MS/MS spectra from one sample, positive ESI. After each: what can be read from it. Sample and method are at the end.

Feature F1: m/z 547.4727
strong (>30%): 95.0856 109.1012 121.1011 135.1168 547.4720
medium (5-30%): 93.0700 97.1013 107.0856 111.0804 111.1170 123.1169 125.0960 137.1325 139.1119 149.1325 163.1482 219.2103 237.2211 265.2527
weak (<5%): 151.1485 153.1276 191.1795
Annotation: C35H63O4+; most likely C35H64O5 as [M+H-H2O]+. No structure assigned. Class: Glycerolipids. Elutes at 2393 s.
Annotated peaks: 547.4720 C35H63O4+ precursor; 265.2527 C18H33O+; 237.2211 C16H29O+; 219.2103 C16H27+; 191.1795 C14H23+; 163.1482 C12H19+; 153.1276 C10H17O+; 151.1485 C11H19+; 149.1325 C11H17+; 139.1119 C9H15O+; 137.1325 C10H17+; 135.1168 C10H15+; 125.0960 C8H13O+; 123.1169 C9H15+; 121.1011 C9H13+; 111.1170 C8H15+; 111.0804 C7H11O+; 109.1012 C8H13+; 107.0856 C8H11+; 97.1013 C7H13+; 95.0856 C7H11+; 93.0700 C7H9+

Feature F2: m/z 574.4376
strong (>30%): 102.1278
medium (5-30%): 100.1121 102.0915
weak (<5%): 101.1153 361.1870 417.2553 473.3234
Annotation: C29H55F3N7O+ fits the precursor and fragments; [M+H]+ of C29H54F3N7O. Structure not assigned. Elutes at 2336 s.
Annotated peaks: 102.1278 C6H16N+; 102.0915 C5H12NO+; 100.1121 C6H14N+

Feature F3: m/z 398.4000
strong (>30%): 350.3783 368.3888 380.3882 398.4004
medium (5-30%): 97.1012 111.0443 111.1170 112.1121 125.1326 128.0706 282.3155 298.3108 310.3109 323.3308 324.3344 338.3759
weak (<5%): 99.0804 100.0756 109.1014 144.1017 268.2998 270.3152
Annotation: Best ion formula, uncertain: C25H52NO2+. Elutes at 2390 s.
Annotated peaks: 398.4004 C25H52NO2+ precursor; 380.3882 C25H50NO+; 368.3888 C24H50NO+; 350.3783 C24H48N+; 338.3759 C23H48N+; 323.3308 C22H43O+; 310.3109 C20H40NO+; 298.3108 C19H40NO+; 282.3155 C19H40N+; 125.1326 C9H17+; 112.1121 C7H14N+; 111.1170 C8H15+; 100.0756 C5H10NO+; 99.0804 C6H11O+; 97.1012 C7H13+

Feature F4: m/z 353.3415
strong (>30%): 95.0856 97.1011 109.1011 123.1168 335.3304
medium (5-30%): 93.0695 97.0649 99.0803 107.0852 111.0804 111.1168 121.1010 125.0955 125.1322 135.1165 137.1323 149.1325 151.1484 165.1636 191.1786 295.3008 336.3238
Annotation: C23H45O2+; most likely C23H44O2 as [M+H]+. No structure assigned. Elutes at 2429 s.
Annotated peaks: 335.3304 C23H43O+; 295.3008 C20H39O+; 191.1786 C14H23+; 165.1636 C12H21+; 151.1484 C11H19+; 149.1325 C11H17+; 137.1323 C10H17+; 135.1165 C10H15+; 125.1322 C9H17+; 125.0955 C8H13O+; 123.1168 C9H15+; 121.1010 C9H13+; 111.1168 C8H15+; 111.0804 C7H11O+; 109.1011 C8H13+; 107.0852 C8H11+; 99.0803 C6H11O+; 97.1011 C7H13+; 97.0649 C6H9O+; 95.0856 C7H11+; 93.0695 C7H9+

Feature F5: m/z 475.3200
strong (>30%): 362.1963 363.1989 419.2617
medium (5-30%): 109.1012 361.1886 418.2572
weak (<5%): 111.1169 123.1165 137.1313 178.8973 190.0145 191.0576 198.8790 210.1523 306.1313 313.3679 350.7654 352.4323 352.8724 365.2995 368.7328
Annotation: Not annotated. Elutes at 2320 s.

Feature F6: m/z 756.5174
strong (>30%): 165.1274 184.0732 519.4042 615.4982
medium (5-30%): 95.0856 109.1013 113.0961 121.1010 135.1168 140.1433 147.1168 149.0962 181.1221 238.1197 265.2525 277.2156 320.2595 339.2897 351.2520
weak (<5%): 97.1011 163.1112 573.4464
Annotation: The ion is C41H75NO9P+. Class: Glycerophospholipids. Elutes at 2430 s.
Annotated peaks: 615.4982 C39H67O5+; 519.4042 C32H55O5+; 351.2520 C21H35O4+; 339.2897 C21H39O3+; 320.2595 C20H34NO2+; 277.2156 C18H29O2+; 265.2525 C18H33O+; 238.1197 C9H21NO4P+; 184.0732 C5H15NO4P+; 181.1221 C11H17O2+; 165.1274 C11H17O+; 163.1112 C11H15O+; 149.0962 C10H13O+; 147.1168 C11H15+; 140.1433 C9H18N+; 135.1168 C10H15+; 121.1010 C9H13+; 113.0961 C7H13O+; 109.1013 C8H13+; 97.1011 C7H13+; 95.0856 C7H11+

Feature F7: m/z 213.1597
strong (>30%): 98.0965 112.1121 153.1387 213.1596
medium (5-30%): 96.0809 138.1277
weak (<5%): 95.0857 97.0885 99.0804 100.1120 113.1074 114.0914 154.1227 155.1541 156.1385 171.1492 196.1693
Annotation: C11H21N2O2+; most likely C11H20N2O2 as [M+H]+. No structure assigned. Elutes at 2302 s.
Annotated peaks: 213.1596 C11H21N2O2+ precursor; 153.1387 C9H17N2+; 138.1277 C9H16N+; 112.1121 C7H14N+; 98.0965 C6H12N+; 96.0809 C6H10N+

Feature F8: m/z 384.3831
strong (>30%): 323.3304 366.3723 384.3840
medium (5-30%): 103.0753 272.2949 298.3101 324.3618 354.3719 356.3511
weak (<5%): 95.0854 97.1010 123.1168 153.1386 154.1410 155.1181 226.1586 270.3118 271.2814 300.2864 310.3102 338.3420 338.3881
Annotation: C24H50NO2+; most likely C24H49NO2 as [M+H]+. No structure assigned. Elutes at 2489 s.
Annotated peaks: 384.3840 C24H50NO2+ precursor; 366.3723 C24H48NO+; 356.3511 C22H46NO2+; 354.3719 C23H48NO+; 338.3420 C22H44NO+; 324.3618 C22H46N+; 323.3304 C22H43O+; 298.3101 C19H40NO+; 272.2949 C17H38NO+; 103.0753 C5H11O2+

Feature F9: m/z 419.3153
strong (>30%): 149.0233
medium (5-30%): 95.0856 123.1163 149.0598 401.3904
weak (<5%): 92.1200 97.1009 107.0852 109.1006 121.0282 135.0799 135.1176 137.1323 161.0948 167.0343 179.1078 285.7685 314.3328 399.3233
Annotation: C26H43O4+; most likely C26H42O4 as [M+H]+. No structure assigned. Class: Benzene and substituted derivatives. Elutes at 2473 s.
Possible structures for C26H42O4 [M+H]+ (probability): 0.30 Diisononyl phthalate, CC(C)CCCCCCOC(=O)c1ccccc1C(=O)OCCCCCCC(C)C; 0.03 Octyl decyl phthalate, CCCCCCCCCCOC(=O)c1ccccc1C(=O)OCCCCCCCC; 0.03 Dinonyl phthalate, CCCCCCCCCOC(=O)c1ccccc1C(=O)OCCCCCCCCC; 0.64 other
Annotated peaks: 149.0598 C9H9O2+; 149.0233 C8H5O3+; 123.1163 C9H15+; 121.0282 C7H5O2+; 95.0856 C7H11+

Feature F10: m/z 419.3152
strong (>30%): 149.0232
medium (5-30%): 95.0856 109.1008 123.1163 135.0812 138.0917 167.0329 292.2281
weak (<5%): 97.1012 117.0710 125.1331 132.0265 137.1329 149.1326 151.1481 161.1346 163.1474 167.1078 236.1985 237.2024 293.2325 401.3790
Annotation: C26H43O4+; most likely C26H42O4 as [M+H]+. No structure assigned. Class: Benzene and substituted derivatives. Elutes at 2408 s.
Possible structures for C26H42O4 [M+H]+ (probability): 0.04 2-(16-methylheptadecoxycarbonyl)benzoic acid, CC(C)CCCCCCCCCCCCCCCOC(=O)c1ccccc1C(=O)O; 0.04 2-octadecoxycarbonylbenzoic acid, CCCCCCCCCCCCCCCCCCOC(=O)c1ccccc1C(=O)O; 0.03 Diisononyl phthalate, CC(C)CCCCCCOC(=O)c1ccccc1C(=O)OCCCCCCC(C)C; 0.89 other
Annotated peaks: 167.0329 C8H7O4+; 149.1326 C11H17+; 149.0232 C8H5O3+; 135.0812 C9H11O+; 123.1163 C9H15+; 109.1008 C8H13+; 95.0856 C7H11+

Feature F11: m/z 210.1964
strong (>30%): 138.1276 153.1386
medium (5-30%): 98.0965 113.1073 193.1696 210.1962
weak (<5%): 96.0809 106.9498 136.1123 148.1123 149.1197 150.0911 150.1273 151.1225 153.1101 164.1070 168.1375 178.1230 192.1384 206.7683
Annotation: C12H24N3+; most likely C12H23N3 as [M+H]+. No structure assigned. Elutes at 2340 s.
Annotated peaks: 210.1962 C12H24N3+ precursor; 193.1696 C12H21N2+; 153.1386 C9H17N2+; 138.1276 C9H16N+; 113.1073 C6H13N2+; 98.0965 C6H12N+

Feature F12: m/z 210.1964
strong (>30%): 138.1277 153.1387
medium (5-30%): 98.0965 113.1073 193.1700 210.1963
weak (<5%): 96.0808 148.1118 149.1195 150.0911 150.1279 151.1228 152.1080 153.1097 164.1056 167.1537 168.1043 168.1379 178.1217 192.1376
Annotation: C12H24N3+; most likely C12H23N3 as [M+H]+. No structure assigned. Elutes at 2407 s.
Annotated peaks: 210.1963 C12H24N3+ precursor; 193.1700 C12H21N2+; 153.1387 C9H17N2+; 138.1277 C9H16N+; 113.1073 C6H13N2+; 98.0965 C6H12N+; 96.0808 C6H10N+

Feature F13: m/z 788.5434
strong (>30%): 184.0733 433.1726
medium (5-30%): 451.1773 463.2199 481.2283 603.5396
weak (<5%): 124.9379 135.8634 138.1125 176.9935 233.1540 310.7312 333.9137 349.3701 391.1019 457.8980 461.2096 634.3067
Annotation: The ion is C42H79NO10P+. Class: Glycerophospholipids. Elutes at 2501 s.
Annotated peaks: 184.0733 C5H15NO4P+; 176.9935 C5H6O5P+

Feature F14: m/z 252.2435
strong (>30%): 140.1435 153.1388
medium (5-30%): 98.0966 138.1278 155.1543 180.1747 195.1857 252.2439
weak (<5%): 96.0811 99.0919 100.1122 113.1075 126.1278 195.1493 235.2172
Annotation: C15H30N3+; most likely C15H29N3 as [M+H]+. No structure assigned. Elutes at 2477 s.
Annotated peaks: 252.2439 C15H30N3+ precursor; 195.1857 C12H23N2+; 180.1747 C12H22N+; 155.1543 C9H19N2+; 153.1388 C9H17N2+; 140.1435 C9H18N+; 138.1278 C9H16N+; 98.0966 C6H12N+

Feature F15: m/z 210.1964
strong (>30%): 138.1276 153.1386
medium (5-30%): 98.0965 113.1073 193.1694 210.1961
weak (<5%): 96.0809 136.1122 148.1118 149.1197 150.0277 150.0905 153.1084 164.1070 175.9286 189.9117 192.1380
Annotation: C12H24N3+; most likely C12H23N3 as [M+H]+. No structure assigned. Elutes at 2472 s.
Annotated peaks: 210.1961 C12H24N3+ precursor; 193.1694 C12H21N2+; 153.1386 C9H17N2+; 138.1276 C9H16N+; 113.1073 C6H13N2+; 98.0965 C6H12N+; 96.0809 C6H10N+

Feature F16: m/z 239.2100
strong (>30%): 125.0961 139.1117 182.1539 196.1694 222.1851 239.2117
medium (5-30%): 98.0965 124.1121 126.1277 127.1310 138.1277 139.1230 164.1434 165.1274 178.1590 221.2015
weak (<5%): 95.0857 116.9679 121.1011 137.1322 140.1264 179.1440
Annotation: C14H27N2O+; most likely C14H26N2O as [M+H]+. No structure assigned. Elutes at 2424 s.
Annotated peaks: 239.2117 C14H27N2O+ precursor; 222.1851 C14H24NO+; 221.2015 C14H25N2+; 196.1694 C12H22NO+; 182.1539 C11H20NO+; 179.1440 C12H19O+; 178.1590 C12H20N+; 165.1274 C11H17O+; 164.1434 C11H18N+; 139.1230 C8H15N2+; 139.1117 C9H15O+; 138.1277 C9H16N+; 126.1277 C8H16N+; 125.0961 C8H13O+; 124.1121 C8H14N+; 98.0965 C6H12N+

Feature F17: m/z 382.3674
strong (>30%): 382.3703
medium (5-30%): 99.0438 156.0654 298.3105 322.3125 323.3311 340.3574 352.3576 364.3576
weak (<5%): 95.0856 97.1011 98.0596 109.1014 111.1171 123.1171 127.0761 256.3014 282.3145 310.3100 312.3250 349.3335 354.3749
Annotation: C24H48NO2+; most likely C24H47NO2 as [M+H]+. No structure assigned. Elutes at 2298 s.
Annotated peaks: 382.3703 C24H48NO2+ precursor; 364.3576 C24H46NO+; 354.3749 C23H48NO+; 352.3576 C23H46NO+; 340.3574 C22H46NO+; 323.3311 C22H43O+; 322.3125 C21H40NO+; 312.3250 C20H42NO+; 310.3100 C20H40NO+; 298.3105 C19H40NO+; 282.3145 C19H40N+; 256.3014 C17H38N+; 127.0761 C7H11O2+; 123.1171 C9H15+; 111.1171 C8H15+; 109.1014 C8H13+; 99.0438 C5H7O2+; 98.0596 C5H8NO+; 97.1011 C7H13+; 95.0856 C7H11+

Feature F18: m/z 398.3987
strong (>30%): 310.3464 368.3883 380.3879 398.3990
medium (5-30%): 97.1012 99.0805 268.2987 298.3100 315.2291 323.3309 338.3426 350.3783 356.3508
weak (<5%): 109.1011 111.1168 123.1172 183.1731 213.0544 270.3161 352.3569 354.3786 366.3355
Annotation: C25H52NO2+; most likely C25H51NO2 as [M+H]+. No structure assigned. Elutes at 2314 s.
Annotated peaks: 398.3990 C25H52NO2+ precursor; 380.3879 C25H50NO+; 368.3883 C24H50NO+; 356.3508 C22H46NO2+; 350.3783 C24H48N+; 338.3426 C22H44NO+; 323.3309 C22H43O+; 310.3464 C21H44N+; 298.3100 C19H40NO+; 268.2987 C18H38N+; 123.1172 C9H15+; 99.0805 C6H11O+; 97.1012 C7H13+

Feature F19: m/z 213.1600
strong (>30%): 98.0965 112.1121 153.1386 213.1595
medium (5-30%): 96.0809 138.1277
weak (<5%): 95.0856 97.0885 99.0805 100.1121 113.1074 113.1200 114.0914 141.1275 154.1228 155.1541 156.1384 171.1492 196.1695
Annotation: C11H21N2O2+; most likely C11H20N2O2 as [M+H]+. No structure assigned. Elutes at 2460 s.
Annotated peaks: 213.1595 C11H21N2O2+ precursor; 153.1386 C9H17N2+; 138.1277 C9H16N+; 112.1121 C7H14N+; 98.0965 C6H12N+; 96.0809 C6H10N+

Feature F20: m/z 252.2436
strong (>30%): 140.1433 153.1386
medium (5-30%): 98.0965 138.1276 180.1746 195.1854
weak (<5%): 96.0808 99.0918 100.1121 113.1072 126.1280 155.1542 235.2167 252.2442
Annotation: C15H30N3+; most likely C15H29N3 as [M+H]+. No structure assigned. Elutes at 2351 s.
Annotated peaks: 252.2442 C15H30N3+ precursor; 195.1854 C12H23N2+; 180.1746 C12H22N+; 153.1386 C9H17N2+; 140.1433 C9H18N+; 138.1276 C9H16N+; 98.0965 C6H12N+

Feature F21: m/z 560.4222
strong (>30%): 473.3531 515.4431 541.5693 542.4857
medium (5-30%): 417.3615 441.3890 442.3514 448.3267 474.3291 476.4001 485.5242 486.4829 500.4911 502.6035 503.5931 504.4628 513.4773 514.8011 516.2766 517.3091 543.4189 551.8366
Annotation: Not annotated. Elutes at 2319 s.

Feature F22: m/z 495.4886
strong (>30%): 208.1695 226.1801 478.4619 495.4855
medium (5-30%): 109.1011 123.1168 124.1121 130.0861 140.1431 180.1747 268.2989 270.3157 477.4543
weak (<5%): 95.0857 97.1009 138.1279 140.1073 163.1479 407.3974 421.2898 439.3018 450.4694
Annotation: Best ion formula, uncertain: C31H63N2O2+. Elutes at 2398 s.
Annotated peaks: 495.4855 C31H63N2O2+ precursor; 478.4619 C31H60NO2+; 270.3157 C18H40N+; 268.2989 C18H38N+; 226.1801 C13H24NO2+; 208.1695 C13H22NO+; 180.1747 C12H22N+; 140.1431 C9H18N+; 138.1279 C9H16N+; 130.0861 C6H12NO2+; 124.1121 C8H14N+; 123.1168 C9H15+; 109.1011 C8H13+; 95.0857 C7H11+

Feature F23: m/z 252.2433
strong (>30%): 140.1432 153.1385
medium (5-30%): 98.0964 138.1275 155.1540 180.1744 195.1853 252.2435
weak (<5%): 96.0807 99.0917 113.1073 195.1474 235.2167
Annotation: C15H30N3+; most likely C15H29N3 as [M+H]+. No structure assigned. Elutes at 2411 s.
Annotated peaks: 252.2435 C15H30N3+ precursor; 195.1853 C12H23N2+; 180.1744 C12H22N+; 155.1540 C9H19N2+; 153.1385 C9H17N2+; 140.1432 C9H18N+; 138.1275 C9H16N+; 98.0964 C6H12N+

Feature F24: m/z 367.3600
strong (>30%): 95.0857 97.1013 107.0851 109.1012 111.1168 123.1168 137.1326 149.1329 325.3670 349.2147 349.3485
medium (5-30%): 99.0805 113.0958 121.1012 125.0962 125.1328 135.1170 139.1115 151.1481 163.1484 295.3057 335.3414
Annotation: The ion is C24H47O2+. Elutes at 2481 s.
Annotated peaks: 349.3485 C24H45O+; 163.1484 C12H19+; 151.1481 C11H19+; 149.1329 C11H17+; 139.1115 C9H15O+; 137.1326 C10H17+; 135.1170 C10H15+; 125.1328 C9H17+; 125.0962 C8H13O+; 123.1168 C9H15+; 121.1012 C9H13+; 113.0958 C7H13O+; 111.1168 C8H15+; 109.1012 C8H13+; 107.0851 C8H11+; 99.0805 C6H11O+; 97.1013 C7H13+; 95.0857 C7H11+

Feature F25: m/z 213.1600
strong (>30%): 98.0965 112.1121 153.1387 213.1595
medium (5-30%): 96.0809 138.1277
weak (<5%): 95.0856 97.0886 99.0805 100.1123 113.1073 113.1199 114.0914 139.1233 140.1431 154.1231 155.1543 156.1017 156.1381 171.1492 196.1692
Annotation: C11H21N2O2+; most likely C11H20N2O2 as [M+H]+. No structure assigned. Elutes at 2388 s.
Annotated peaks: 213.1595 C11H21N2O2+ precursor; 153.1387 C9H17N2+; 138.1277 C9H16N+; 112.1121 C7H14N+; 98.0965 C6H12N+; 96.0809 C6H10N+

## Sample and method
Organism: Homo sapiens
Acquired on: LTQ Orbitrap Velos
Sample metadata: material: primary human airway epithelial cells; time: 0 h; method: lipidomics LC-MS/MS positive mode, HSS T3 column, LTQ Orbitrap Velos; treatment: mock infection
Study: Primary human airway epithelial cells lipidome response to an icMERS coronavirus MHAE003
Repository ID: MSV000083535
